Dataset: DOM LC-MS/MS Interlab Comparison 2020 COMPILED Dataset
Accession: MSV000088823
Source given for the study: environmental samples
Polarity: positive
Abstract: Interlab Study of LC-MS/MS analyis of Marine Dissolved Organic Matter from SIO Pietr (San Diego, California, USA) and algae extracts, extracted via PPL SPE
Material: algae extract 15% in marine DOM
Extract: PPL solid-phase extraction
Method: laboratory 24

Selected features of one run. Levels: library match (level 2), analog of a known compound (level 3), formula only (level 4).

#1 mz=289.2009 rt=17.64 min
111.0441=90 (C6H7O2+), 119.0856=102 (C9H11+), 137.0962=90 (C9H13O+), 147.1169=122 (C11H15+), 161.1325=306 (C12H17+), 165.0911=120, 171.1169=179 (C13H15+), 179.1430=113 (C12H19O+), 189.1275=422 (C13H17O+), 197.1174=143, 207.1380=999 (C13H19O2+ (C2H10O3 lost)), 221.1535=83 (C14H21O2+ (CH8O3 lost)), 229.1225=158, 239.1642=540 (C14H23O3+ (CH6O2 lost)), 243.1379=86, 257.1174=96, 271.1699=141, 271.1895=85
Identity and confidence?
C15H29O5+; most likely C15H28O5 as [M+H]+. No structure assigned.

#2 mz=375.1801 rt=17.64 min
227.1066=188 (C15H15O2+), 237.1275=175 (C17H17O+), 241.1223=194 (C16H17O2+), 241.1584=171 (C17H21O+), 255.1376=304 (C17H19O2+), 269.1539=309 (C18H21O2+), 283.0961=164, 283.1332=262 (C18H19O3+ (C3H8O3 lost)), 297.1487=394 (C19H21O3+ (C2H6O3 lost)), 311.1635=180 (C20H23O3+ (CH2O2 + H2O lost)), 315.1590=460 (C19H23O4+ (C2H4O2 lost)), 325.1427=250 (C20H21O4+ (CH6O2 lost)), 329.1734=282, 343.1535=310 (C20H23O5+ (CH4O lost)), 343.1904=169, 357.1699=497 (C21H25O5+ (H2O lost)), 357.2059=237, 375.1786=999 (C21H27O6+ precursor)
What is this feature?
The ion is C21H27O6+.
Candidates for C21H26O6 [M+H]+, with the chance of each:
Picrasin b, COC1=C(C)C2CC(=O)OC3CC4C(C)=CC(O)C(=O)C4(C)C(C1=O)C32C (0.06)
COC1=CC(C)C2CC3OC(=O)CC4C(C)=C(OC)C(=O)C(C34)C2(C)C1=O (0.04)
something else (0.90)

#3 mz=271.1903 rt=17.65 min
95.0855=225 (C7H11+), 133.1012=310 (C10H13+), 137.0961=219 (C9H13O+), 147.1168=215 (C11H15+), 161.1325=414 (C12H17+), 167.0854=237, 168.0889=513, 171.1169=247 (C13H15+), 175.1482=306 (C13H19+ (C2H8O4 lost)), 179.1067=257, 189.1275=598 (C13H17O+ (C2H10O3 lost)), 193.1223=242 (C12H17O2+ (C3H10O2 lost)), 207.1014=237, 207.1380=877 (C13H19O2+ (C2H8O2 lost)), 221.1173=225, 225.1486=217 (C13H21O3+ (C2H6O lost)), 235.1693=999 (C15H23O2+ (2 H2O lost)), 239.1643=402 (C14H23O3+ (CH4O lost))
Annotation?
The ion is C15H27O4+.

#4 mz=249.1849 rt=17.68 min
59.0494=73 (C3H7O+), 121.0648=725 (C8H9O+), 133.1014=73 (C10H13+), 147.1169=81 (C11H15+), 157.0230=68, 161.0962=134 (C11H13O+ (C5H12O lost)), 175.0754=133, 175.1119=119 (C12H15O+ (C4H10O lost)), 189.0911=186, 189.1275=160 (C13H17O+ (C3H8O lost)), 191.1431=999 (C13H19O+ (C3H6O lost)), 203.1432=78 (C14H19O+ (C2H6O lost)), 217.0861=244, 217.1223=95, 231.1023=68, 231.1381=128, 232.1624=102, 249.1850=312 (C16H25O2+ precursor)
Annotation?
The ion is C16H25O2+.

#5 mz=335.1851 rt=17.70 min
169.1011=203 (C13H13+), 173.1323=204 (C13H17+), 187.1120=221 (C13H15O+), 215.1066=254 (C14H15O2+), 229.1221=243 (C15H17O2+), 243.1015=216, 243.1383=262 (C16H19O2+ (C3H8O3 lost)), 257.1172=313 (C16H17O3+ (C3H10O2 lost)), 257.1535=467 (C17H21O2+ (C2H6O3 lost)), 271.1685=204 (C18H23O2+ (CH2O2 + H2O lost)), 275.1288=312 (C16H19O4+ (C3H8O lost)), 275.1640=352 (C17H23O3+ (C2H4O2 lost)), 285.1481=310 (C18H21O3+ (CH6O2 lost)), 289.1801=306 (C18H25O3+ (CH2O2 lost)), 303.1216=251, 303.1593=584 (C18H23O4+ (CH4O lost)), 317.1749=562 (C19H25O4+ (H2O lost)), 335.1840=999 (C19H27O5+ precursor)
Annotation?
The ion is C19H27O5+.

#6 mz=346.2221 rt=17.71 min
149.0598=239 (C9H9O2+), 201.1278=57 (C14H17O+), 202.1261=39, 212.1646=73 (C12H22NO2+), 219.1380=107 (C14H19O2+), 229.1227=97 (C15H17O2+), 247.1331=836 (C15H19O3+ (C2H13NO3 lost)), 262.1470=43, 265.1437=319 (C15H21O4+ (C2H11NO2 lost)), 279.1592=999 (C16H23O4+ (CH9NO2 lost)), 297.1706=77 (C16H25O5+ (CH7NO lost)), 311.1853=108 (C17H27O5+ (H2O + NH3 lost))
Annotation?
The ion is C17H32NO6+.

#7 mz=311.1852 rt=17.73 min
101.0598=209 (C5H9O2+), 129.0547=242 (C6H9O3+), 149.0597=195 (C9H9O2+), 183.1170=400 (C14H15+), 191.1065=157 (C12H15O2+), 201.1275=999 (C14H17O+), 219.1017=153, 219.1382=189 (C14H19O2+ (C3H8O3 lost)), 229.1226=177 (C15H17O2+ (C2H10O3 lost)), 233.1537=417 (C15H21O2+ (C2H6O3 lost)), 247.1332=515 (C15H19O3+ (C2H8O2 lost)), 251.1647=135 (C15H23O3+ (C2H4O2 lost)), 261.1487=343 (C16H21O3+ (CH6O2 lost)), 265.1437=165 (C15H21O4+ (C2H6O lost)), 279.1234=152, 279.1592=609 (C16H23O4+ (CH4O lost)), 293.1740=155 (C17H25O4+ (H2O lost)), 311.1847=227 (C17H27O5+ precursor)
Best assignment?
The ion is C17H27O5+.

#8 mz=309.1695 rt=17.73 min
119.0857=282 (C9H11+), 121.1011=417 (C9H13+), 157.1016=330 (C12H13+), 175.1118=330 (C12H15O+), 189.0907=385 (C12H13O2+), 189.1272=427 (C13H17O+), 203.1069=313 (C13H15O2+), 217.0860=376, 217.1223=616 (C14H17O2+ (C3H8O3 lost)), 231.1377=680 (C15H19O2+ (C2H6O3 lost)), 249.1119=375 (C14H17O4+ (C3H8O lost)), 249.1488=596 (C15H21O3+ (C2H4O2 lost)), 259.1332=372 (C16H19O3+ (CH6O2 lost)), 263.1649=316 (C16H23O3+ (CH2O2 lost)), 277.1433=709 (C16H21O4+ (CH4O lost)), 291.1587=453 (C17H23O4+ (H2O lost)), 291.1959=419, 309.1693=999 (C17H25O5+ precursor)
Best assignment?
The ion is C17H25O5+.

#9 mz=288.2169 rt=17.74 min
95.0856=64 (C7H11+), 109.1013=195 (C8H13+), 121.1013=91 (C9H13+), 137.0962=112 (C9H13O+), 143.0704=83 (C7H11O3+), 147.0653=53 (C6H11O4+), 161.0811=75 (C7H13O4+), 165.1274=72, 173.1176=53 (C9H17O3+), 175.0967=92 (C8H15O4+), 175.1483=374 (C13H19+), 177.1640=62 (C13H21+), 193.1592=53 (C13H21O+ (C2H9NO3 lost)), 211.1695=68 (C13H23O2+ (C2H7NO2 lost)), 221.1538=159 (C14H21O2+ (CH9NO2 lost)), 239.1643=999 (C14H23O3+ (CH7NO lost)), 253.1800=107 (C15H25O3+ (H2O + NH3 lost)), 271.1904=78 (C15H27O4+ (NH3 lost))
Best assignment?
The ion is C15H30NO4+.

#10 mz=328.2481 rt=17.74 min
99.0805=33, 123.0804=30 (C8H11O+), 140.1070=258 (C8H14NO+), 141.0911=41, 158.1176=999 (C8H16NO2+), 176.1282=509 (C8H18NO3+), 310.2376=163 (C18H32NO3+ (H2O lost)), 328.2482=672 (C18H34NO4+ precursor)
What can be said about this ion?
Level 3: C18H33NO4 | [M+H]+ | CC(C)CC1NC(=O)CCCCCCCC(C)OC(=O)CC1O or isomer

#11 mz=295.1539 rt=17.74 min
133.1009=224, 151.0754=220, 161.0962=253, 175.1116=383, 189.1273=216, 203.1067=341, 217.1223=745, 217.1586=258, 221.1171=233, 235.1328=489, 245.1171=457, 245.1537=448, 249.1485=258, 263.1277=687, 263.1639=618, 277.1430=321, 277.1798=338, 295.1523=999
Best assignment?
Unknown.

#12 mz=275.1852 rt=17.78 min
81.0699=74 (C6H9+), 105.0700=68 (C8H9+), 119.0856=83 (C9H11+), 121.1011=48 (C9H13+), 123.1169=75 (C9H15+), 133.1012=109 (C10H13+), 147.1169=747 (C11H15+), 157.1012=154 (C12H13+), 165.1275=425 (C11H17O+), 175.1118=445 (C12H15O+), 193.1224=999 (C12H17O2+ (C2H10O3 lost)), 197.1537=123 (C12H21O2+ (C2H6O3 lost)), 200.9506=95, 211.1329=159 (C12H19O3+ (C2H8O2 lost)), 215.1069=70, 225.1486=377 (C13H21O3+ (CH6O2 lost)), 229.1436=116 (C12H21O4+ (C2H6O lost)), 243.1593=148 (C13H23O4+ (CH4O lost))
Which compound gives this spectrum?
C14H27O5+; most likely C14H26O5 as [M+H]+. No structure assigned. Class: Fatty Acyls.
Candidates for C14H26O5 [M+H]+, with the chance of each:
dimethyl 3-hydroxydodecanedioate, COC(=O)CCCCCCCCC(O)CC(=O)OC (0.18)
something else (0.82)

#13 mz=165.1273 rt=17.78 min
67.0544=51 (C5H7+ (C6H10O lost)), 81.0699=140 (C6H9+ (C5H8O lost)), 91.0543=84 (C7H7+ (C4H10O lost)), 93.0699=87 (C7H9+ (C4H8O lost)), 95.0856=103 (C7H11+ (C4H6O lost)), 97.0648=49 (C6H9O+ (C5H8 lost)), 105.0699=149 (C8H9+ (C3H8O lost)), 107.0856=107 (C8H11+ (C3H6O lost)), 109.0648=72 (C7H9O+ (C4H8 lost)), 109.1013=126 (C8H13+ (C3H4O lost)), 119.0856=216 (C9H11+ (C2H6O lost)), 121.1012=209 (C9H13+ (C2H4O lost)), 123.0804=79 (C8H11O+ (C3H6 lost)), 123.1168=73 (C9H15+ (C2H2O lost)), 137.0962=101 (C9H13O+ (C2H4 lost)), 147.0803=75, 147.1169=423 (C11H15+ (H2O lost)), 165.1274=999 (C11H17O+ precursor)
Best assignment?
The ion is C11H17O+. Class: Organooxygen compounds.

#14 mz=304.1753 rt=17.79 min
87.0441=62 (C4H7O2+), 115.0390=999 (C5H7O3+), 167.0339=56 (C8H7O4+), 167.1067=103 (C10H15O2+), 195.1017=807 (C11H15O3+), 199.0601=42, 199.1329=132 (C11H19O3+), 223.0965=487 (C12H15O4+ (C2H11NO2 lost)), 227.1281=277 (C12H19O4+ (C2H7NO2 lost)), 255.1227=873 (C13H19O5+ (CH7NO lost))
Identity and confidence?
C14H26NO6+; most likely C14H22O6 as [M+NH4]+. No structure assigned.

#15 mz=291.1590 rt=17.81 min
157.1014=207 (C12H13+), 161.0597=202 (C10H9O2+), 171.1169=166 (C13H15+), 185.1327=210 (C14H17+), 189.0909=208 (C12H13O2+), 193.0863=468 (C11H13O3+ (C6H10O lost)), 199.1118=198 (C14H15O+ (C3H8O3 lost)), 203.1066=201 (C13H15O2+ (C4H8O2 lost)), 213.1273=279 (C15H17O+ (C2H6O3 lost)), 217.1221=212 (C14H17O2+ (C3H6O2 lost)), 231.1018=426 (C14H15O3+ (C3H8O lost)), 231.1379=519 (C15H19O2+ (C2H4O2 lost)), 245.1541=250 (C16H21O2+ (CH2O2 lost)), 259.0961=231, 259.1329=244 (C16H19O3+ (CH4O lost)), 273.1482=372 (C17H21O3+ (H2O lost)), 273.1847=285, 291.1586=999 (C17H23O4+ precursor)
What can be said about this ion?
The ion is C17H23O4+.

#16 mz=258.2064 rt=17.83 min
81.0699=40 (C6H9+), 83.0856=33, 95.0856=35, 107.0856=33, 121.1013=33, 163.1482=173 (C12H19+ (C2H9NO3 lost)), 173.1326=59 (C13H17+ (CH11NO3 lost)), 180.1747=162 (C12H22N+ (C2H6O3 lost)), 181.1588=93 (C12H21O+ (C2H7NO2 lost)), 198.1853=42 (C12H24NO+ (C2H4O2 lost)), 226.1802=999 (C13H24NO2+ (CH4O lost)), 258.2066=44 (C14H28NO3+ precursor)
Which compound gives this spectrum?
The ion is C14H28NO3+. Class: Fatty Acyls.

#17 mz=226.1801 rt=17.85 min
69.0700=30 (C5H9+), 81.0699=95 (C6H9+), 83.0856=100 (C6H11+), 93.0700=34 (C7H9+), 95.0856=82 (C7H11+), 97.1012=70 (C7H13+), 107.0856=77 (C8H11+), 111.0805=36 (C7H11O+), 121.1012=71 (C9H13+), 124.1122=47 (C8H14N+), 138.1279=35 (C9H16N+ (C4H8O2 lost)), 163.1482=232 (C12H19+ (CH5NO2 lost)), 173.1327=56 (C13H17+ (2 H2O + NH3 lost)), 180.1748=509 (C12H22N+ (CH2O2 lost)), 181.1588=90 (C12H21O+ (CH3NO lost)), 198.1854=105 (C12H24NO+ (CO lost)), 208.1695=38 (C13H22NO+ (H2O lost)), 226.1802=999 (C13H24NO2+ precursor)
Best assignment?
The ion is C13H24NO2+.

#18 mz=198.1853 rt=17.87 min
55.0546=62 (C4H7+), 57.0702=58 (C4H9+), 69.0700=88 (C5H9+), 81.0700=92 (C6H9+), 83.0856=266 (C6H11+), 95.0856=87 (C7H11+), 97.0648=74 (C6H9O+), 97.1013=209 (C7H13+), 100.0758=110 (C5H10NO+ (C7H14 lost)), 107.0856=116 (C8H11+ (C4H13NO lost)), 111.0806=90 (C7H11O+ (C5H13N lost)), 114.0914=118 (C6H12NO+ (C6H12 lost)), 121.1013=96 (C9H13+ (C3H11NO lost)), 125.0963=76 (C8H13O+ (C4H11N lost)), 128.1070=57 (C7H14NO+ (C5H10 lost)), 163.1482=559 (C12H19+ (H2O + NH3 lost)), 181.1588=408 (C12H21O+ (NH3 lost)), 198.1854=999 (C12H24NO+ precursor)
Annotation?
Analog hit: 12-Hydroxy lauric acid | O=C(O)CCCCCCCCCCCO | [M+H-H2O]+ | delta -0.9840 | +HN -O. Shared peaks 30, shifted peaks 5. That gives C12H24NO+. Likely change: O replaced by NH (such as acid to amide).

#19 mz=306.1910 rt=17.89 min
115.0754=583 (C6H11O2+), 119.0857=200 (C9H11+), 123.0808=205 (C8H11O+), 129.0912=265 (C7H13O2+), 137.0963=267 (C9H13O+), 151.0754=707 (C9H11O2+), 165.0912=965 (C10H13O2+), 183.1019=390, 197.1173=708 (C11H17O3+), 207.1383=255 (C13H19O2+ (CH9NO4 lost)), 215.1279=402 (C11H19O4+ (C3H9NO2 lost)), 216.9528=206, 225.1123=174 (C12H17O4+ (C2H11NO2 lost)), 228.9865=169, 229.1439=262 (C12H21O4+ (C2H7NO2 lost)), 239.1642=219, 257.1385=346 (C13H21O5+ (CH7NO lost)), 275.1491=999 (C13H23O6+ (CH5N lost))
Annotation?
C14H28NO6+; most likely C14H24O6 as [M+NH4]+. No structure assigned.

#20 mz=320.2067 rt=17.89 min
85.0284=77 (C4H5O2+), 97.1013=77 (C7H13+), 125.0961=205 (C8H13O+), 133.1012=258 (C10H13+), 151.1118=110 (C10H15O+), 153.0910=105 (C9H13O2+), 161.0961=239 (C11H13O+), 179.1067=336, 189.0910=198 (C12H13O2+), 193.1224=73 (C12H17O2+), 203.1278=645 (C10H19O4+), 207.1016=583 (C12H15O3+), 211.1329=545 (C12H19O3+), 225.1122=449 (C12H17O4+ (C3H13NO2 lost)), 239.1278=999 (C13H19O4+ (C2H11NO2 lost)), 243.1592=746 (C13H23O4+ (C2H7NO2 lost)), 271.1540=288 (C14H23O5+ (CH7NO lost)), 289.1647=99 (C14H25O6+ (CH5N lost))
What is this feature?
C15H30NO6+; most likely C15H26O6 as [M+NH4]+. No structure assigned.
